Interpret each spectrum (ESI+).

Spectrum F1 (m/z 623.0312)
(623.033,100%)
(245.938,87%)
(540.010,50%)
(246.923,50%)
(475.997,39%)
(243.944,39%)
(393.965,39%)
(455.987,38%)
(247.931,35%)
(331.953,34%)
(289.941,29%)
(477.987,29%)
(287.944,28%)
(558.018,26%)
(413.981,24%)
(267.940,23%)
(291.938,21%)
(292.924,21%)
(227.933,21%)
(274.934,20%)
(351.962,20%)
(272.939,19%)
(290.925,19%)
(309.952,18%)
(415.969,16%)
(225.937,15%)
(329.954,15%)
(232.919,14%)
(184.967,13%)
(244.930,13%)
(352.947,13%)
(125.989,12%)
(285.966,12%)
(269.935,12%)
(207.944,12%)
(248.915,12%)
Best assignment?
Unassigned. Retention time: 349 s.

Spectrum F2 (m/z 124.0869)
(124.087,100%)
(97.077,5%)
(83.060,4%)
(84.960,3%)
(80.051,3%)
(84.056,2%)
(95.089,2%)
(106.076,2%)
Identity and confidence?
Ion formula C6H10N3+; adduct and structure open. Confidence 0.98. Retention time: 359 s.
Assigned peaks: 83.060: C4H7N2+ (C2H3N lost) | 84.056: C3H6N3+ (C3H4 lost) | 97.077: C5H9N2+ (HCN lost) | 124.087: C6H10N3+ precursor

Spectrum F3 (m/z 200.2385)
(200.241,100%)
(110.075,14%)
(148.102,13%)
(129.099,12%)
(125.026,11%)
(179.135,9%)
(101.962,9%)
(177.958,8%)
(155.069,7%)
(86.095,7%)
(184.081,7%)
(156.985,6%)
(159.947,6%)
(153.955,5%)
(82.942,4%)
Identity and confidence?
Unknown. Retention time: 462 s.

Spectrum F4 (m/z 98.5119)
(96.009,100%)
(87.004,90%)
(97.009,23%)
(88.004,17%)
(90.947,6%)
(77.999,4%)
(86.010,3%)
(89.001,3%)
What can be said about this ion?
Unassigned. Retention time: 604 s.

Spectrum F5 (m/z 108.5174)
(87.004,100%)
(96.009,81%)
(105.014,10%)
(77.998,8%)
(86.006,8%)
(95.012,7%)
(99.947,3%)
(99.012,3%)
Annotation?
No annotation. Retention time: 606 s.

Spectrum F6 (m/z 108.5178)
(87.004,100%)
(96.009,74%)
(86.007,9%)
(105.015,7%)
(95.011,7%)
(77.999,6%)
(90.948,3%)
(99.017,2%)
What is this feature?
Unknown. Retention time: 610 s.

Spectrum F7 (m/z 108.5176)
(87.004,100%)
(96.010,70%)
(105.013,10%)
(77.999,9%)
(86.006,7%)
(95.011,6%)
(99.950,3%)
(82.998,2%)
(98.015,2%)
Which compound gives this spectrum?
No annotation. Retention time: 611 s.

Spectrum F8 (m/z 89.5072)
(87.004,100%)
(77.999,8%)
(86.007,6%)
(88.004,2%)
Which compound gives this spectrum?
Unknown. Retention time: 611 s.

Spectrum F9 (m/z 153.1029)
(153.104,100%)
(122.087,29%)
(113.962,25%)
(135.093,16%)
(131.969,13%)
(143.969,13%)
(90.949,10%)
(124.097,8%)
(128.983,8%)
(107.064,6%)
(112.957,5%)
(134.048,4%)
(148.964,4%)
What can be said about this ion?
Not annotated. Retention time: 627 s.

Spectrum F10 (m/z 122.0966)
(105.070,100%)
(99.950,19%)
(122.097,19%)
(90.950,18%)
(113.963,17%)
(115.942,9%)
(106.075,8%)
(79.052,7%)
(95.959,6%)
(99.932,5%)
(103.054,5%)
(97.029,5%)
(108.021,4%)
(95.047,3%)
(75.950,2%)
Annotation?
Ion formula C8H12N+; adduct and structure open. Likely class: Benzene and substituted derivatives. Confidence 0.98. Retention time: 628 s.
Assigned peaks: 105.070: C8H9+ (NH3 lost) | 122.097: C8H12N+ precursor

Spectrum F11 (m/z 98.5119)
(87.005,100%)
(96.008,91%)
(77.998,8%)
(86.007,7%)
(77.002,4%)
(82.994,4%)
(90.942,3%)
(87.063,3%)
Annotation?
No confident match or formula. Retention time: 634 s.

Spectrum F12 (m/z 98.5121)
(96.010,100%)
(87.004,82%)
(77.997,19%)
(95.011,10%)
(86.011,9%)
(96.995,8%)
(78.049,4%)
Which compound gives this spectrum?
No confident match or formula. Retention time: 654 s.

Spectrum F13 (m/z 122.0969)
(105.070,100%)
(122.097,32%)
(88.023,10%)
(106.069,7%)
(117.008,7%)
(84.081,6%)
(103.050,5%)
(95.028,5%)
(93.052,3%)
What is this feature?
Ion formula C8H12N+; adduct and structure open. Likely class: Benzene and substituted derivatives. Confidence 1.00. Retention time: 661 s.
Assigned peaks: 84.081: C5H10N+ (C3H2 lost) | 105.070: C8H9+ (NH3 lost) | 122.097: C8H12N+ precursor

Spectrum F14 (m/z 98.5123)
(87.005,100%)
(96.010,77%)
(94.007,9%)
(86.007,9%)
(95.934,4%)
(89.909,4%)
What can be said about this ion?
Not annotated. Retention time: 664 s.

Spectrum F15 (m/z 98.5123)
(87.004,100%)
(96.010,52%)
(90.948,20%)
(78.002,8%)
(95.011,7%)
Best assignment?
Unknown. Retention time: 665 s.

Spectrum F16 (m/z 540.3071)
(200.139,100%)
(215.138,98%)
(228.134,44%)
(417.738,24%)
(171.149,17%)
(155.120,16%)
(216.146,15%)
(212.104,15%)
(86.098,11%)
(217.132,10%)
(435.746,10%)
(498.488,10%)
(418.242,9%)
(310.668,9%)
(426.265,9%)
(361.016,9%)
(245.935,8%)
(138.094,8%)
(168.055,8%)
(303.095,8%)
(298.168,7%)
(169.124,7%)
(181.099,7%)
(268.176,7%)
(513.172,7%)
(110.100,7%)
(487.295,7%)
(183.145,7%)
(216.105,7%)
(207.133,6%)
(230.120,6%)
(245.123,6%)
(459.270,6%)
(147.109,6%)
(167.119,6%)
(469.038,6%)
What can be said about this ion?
Unknown. Retention time: 674 s.

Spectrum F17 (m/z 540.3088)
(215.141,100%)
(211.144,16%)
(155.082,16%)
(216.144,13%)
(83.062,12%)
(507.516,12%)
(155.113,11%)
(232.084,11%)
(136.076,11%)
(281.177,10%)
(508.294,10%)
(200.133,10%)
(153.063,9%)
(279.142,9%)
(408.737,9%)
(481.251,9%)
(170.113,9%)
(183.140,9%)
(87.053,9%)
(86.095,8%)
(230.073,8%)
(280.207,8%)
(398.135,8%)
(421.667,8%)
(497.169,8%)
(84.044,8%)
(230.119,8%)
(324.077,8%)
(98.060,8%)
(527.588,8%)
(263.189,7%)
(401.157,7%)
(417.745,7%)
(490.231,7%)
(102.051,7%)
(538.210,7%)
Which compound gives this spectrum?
Unknown. Retention time: 675 s.

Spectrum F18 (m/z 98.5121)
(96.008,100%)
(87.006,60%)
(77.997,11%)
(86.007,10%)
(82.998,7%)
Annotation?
Not annotated. Retention time: 688 s.

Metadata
Organism or sample type: Escherichia coli
Mass spectrometer: maXis 4G
Preparation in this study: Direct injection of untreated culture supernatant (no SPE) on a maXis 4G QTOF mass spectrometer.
Setting: American Gut bloom isolates
Method: direct injection, maXis 4G
Material: culture supernatant
Extract: untreated, no SPE
Title: AMG Bloom Attack untreated supernatant
